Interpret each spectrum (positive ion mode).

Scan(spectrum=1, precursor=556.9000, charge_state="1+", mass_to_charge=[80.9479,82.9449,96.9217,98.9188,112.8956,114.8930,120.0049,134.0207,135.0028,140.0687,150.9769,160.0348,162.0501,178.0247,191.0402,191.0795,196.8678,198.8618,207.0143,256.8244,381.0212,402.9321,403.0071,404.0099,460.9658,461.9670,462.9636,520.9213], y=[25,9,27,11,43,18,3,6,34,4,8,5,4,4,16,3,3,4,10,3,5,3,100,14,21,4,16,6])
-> No confident match or formula. It comes off at 16 s.

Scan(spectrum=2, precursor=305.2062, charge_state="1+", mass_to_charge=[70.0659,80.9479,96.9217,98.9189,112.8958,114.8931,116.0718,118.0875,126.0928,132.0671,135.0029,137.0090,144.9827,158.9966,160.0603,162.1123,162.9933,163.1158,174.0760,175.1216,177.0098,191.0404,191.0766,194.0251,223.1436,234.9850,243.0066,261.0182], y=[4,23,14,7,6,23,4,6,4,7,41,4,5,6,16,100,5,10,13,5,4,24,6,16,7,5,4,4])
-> No annotation. It comes off at 19 s.

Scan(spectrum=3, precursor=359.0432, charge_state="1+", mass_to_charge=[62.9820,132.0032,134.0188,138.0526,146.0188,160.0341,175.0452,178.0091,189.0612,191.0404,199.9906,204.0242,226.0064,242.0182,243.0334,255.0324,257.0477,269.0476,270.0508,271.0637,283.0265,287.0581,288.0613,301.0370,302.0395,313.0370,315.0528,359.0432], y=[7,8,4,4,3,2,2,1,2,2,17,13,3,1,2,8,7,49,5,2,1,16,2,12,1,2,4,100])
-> Not annotated. It comes off at 19 s.

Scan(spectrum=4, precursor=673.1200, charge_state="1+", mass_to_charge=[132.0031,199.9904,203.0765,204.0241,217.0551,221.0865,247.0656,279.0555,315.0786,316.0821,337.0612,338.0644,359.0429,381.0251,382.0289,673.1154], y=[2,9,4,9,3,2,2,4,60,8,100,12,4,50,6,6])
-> No confident match or formula. It comes off at 20 s.

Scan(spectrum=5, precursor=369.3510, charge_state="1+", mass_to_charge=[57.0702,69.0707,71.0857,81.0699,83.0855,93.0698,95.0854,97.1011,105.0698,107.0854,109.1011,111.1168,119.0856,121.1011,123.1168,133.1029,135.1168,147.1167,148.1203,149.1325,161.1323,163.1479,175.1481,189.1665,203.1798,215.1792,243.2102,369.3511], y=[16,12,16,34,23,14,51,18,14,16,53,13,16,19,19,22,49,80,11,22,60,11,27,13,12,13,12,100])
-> The ion is C27H45+. Class: Steroids and steroid derivatives. Confidence 1.00. It comes off at 24 s.
Peak formulas, by exact mass: 57.0702 = C4H9+; 69.0707 = C5H9+; 71.0857 = C5H11+; 81.0699 = C6H9+; 83.0855 = C6H11+; 93.0698 = C7H9+; 95.0854 = C7H11+; 97.1011 = C7H13+; 105.0698 = C8H9+; 107.0854 = C8H11+; 109.1011 = C8H13+; 111.1168 = C8H15+; 119.0856 = C9H11+; 121.1011 = C9H13+; 123.1168 = C9H15+; 135.1168 = C10H15+; 147.1167 = C11H15+; 149.1325 = C11H17+; 161.1323 = C12H17+; 163.1479 = C12H19+; 175.1481 = C13H19+ (loss of C14H26); 203.1798 = C15H23+ (loss of C12H22); 215.1792 = C16H23+ (loss of C11H22); 243.2102 = C18H27+ (loss of C9H18); 369.3511 = C27H45+ (precursor)

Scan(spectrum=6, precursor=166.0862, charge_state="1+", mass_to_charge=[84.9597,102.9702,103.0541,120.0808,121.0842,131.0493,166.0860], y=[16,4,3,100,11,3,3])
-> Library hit: Phenylalanine; C9H11NO2; [M+H]+; NC(Cc1ccccc1)C(=O)O. (Organic acids and derivatives > Carboxylic acids and derivatives). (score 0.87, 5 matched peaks). It comes off at 35 s.
Peak formulas, by exact mass: 103.0541 = C8H7+ (loss of CH5NO2); 120.0808 = C8H10N+ (loss of CH2O2); 131.0493 = C9H7O+ (loss of H2O + NH3); 166.0860 = C9H12NO2+ (precursor)

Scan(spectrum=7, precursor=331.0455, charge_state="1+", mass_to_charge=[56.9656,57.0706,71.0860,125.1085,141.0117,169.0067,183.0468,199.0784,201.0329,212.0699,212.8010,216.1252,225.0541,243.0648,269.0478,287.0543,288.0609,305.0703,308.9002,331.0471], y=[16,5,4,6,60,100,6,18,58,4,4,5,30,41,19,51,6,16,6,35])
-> No annotation. It comes off at 51 s.

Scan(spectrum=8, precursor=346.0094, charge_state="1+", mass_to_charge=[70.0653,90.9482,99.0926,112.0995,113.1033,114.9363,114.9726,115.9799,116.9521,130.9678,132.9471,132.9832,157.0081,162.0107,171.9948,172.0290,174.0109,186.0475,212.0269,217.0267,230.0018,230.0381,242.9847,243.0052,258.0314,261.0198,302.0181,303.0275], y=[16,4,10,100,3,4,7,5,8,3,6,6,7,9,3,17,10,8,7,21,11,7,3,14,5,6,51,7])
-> Unassigned. It comes off at 78 s.

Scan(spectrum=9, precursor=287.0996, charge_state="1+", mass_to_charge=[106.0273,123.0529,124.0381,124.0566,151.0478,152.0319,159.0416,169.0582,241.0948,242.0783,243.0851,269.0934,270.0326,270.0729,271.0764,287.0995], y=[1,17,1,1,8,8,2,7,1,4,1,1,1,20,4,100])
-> Phenylacetylglutamine, C13H16N2O4, [M+Na]+, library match (level 2). SMILES NC(=O)CCC(NC(=O)Cc1ccccc1)C(=O)O. Belongs to Organic acids and derivatives > Carboxylic acids and derivatives. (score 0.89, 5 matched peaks). It comes off at 91 s.
Peak formulas, by exact mass: 123.0529 = C4H8N2NaO+ (loss of C9H8O3); 151.0478 = C5H8N2NaO2+ (loss of C8H8O2); 152.0319 = C5H7NNaO3+ (loss of C8H9NO); 169.0582 = C5H10N2NaO3+ (loss of C8H6O); 270.0729 = C13H13NNaO4+ (loss of NH3); 287.0995 = C13H16N2NaO4+ (precursor)

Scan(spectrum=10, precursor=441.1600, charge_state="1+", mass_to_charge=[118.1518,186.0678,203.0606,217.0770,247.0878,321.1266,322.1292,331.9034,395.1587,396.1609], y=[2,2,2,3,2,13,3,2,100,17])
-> No confident match or formula. It comes off at 91 s.

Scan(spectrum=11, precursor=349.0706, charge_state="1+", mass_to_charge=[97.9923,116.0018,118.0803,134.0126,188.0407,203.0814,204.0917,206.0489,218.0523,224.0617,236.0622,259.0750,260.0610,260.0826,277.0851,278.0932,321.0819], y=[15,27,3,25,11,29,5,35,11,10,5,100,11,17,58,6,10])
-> No annotation. It comes off at 92 s.

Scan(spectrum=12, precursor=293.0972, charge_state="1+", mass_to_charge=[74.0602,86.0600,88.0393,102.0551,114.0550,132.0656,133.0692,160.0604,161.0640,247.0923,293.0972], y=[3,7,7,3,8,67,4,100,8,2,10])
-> C10H16N2O8, seen as [M+H]+. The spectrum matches EDTA, O=C(O)CN(CCN(CC(=O)O)CC(=O)O)CC(=O)O (MSI level 2). Belongs to Carboxylic acids and derivatives. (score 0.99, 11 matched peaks). It comes off at 93 s.
Peak formulas, by exact mass: 74.0602 = C3H8NO+; 86.0600 = C4H8NO+; 88.0393 = C3H6NO2+; 102.0551 = C4H8NO2+ (loss of C6H9NO6); 114.0550 = C5H8NO2+ (loss of C5H9NO6); 132.0656 = C5H10NO3+ (loss of C5H7NO5); 160.0604 = C6H10NO4+ (piece *CCN(CC(=O)O)CC(=O)O); 247.0923 = C9H15N2O6+ (loss of CH2O2); 293.0972 = C10H17N2O8+ (precursor)

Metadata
Organism or sample type: Homo sapiens
Mass spectrometer: Q Exactive
Preparation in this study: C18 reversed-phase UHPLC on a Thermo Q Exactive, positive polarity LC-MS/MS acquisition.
Material: blood plasma
Method: C18 RP-UHPLC, positive mode, Q Exactive
Data set: ONR HumanStudy
MassIVE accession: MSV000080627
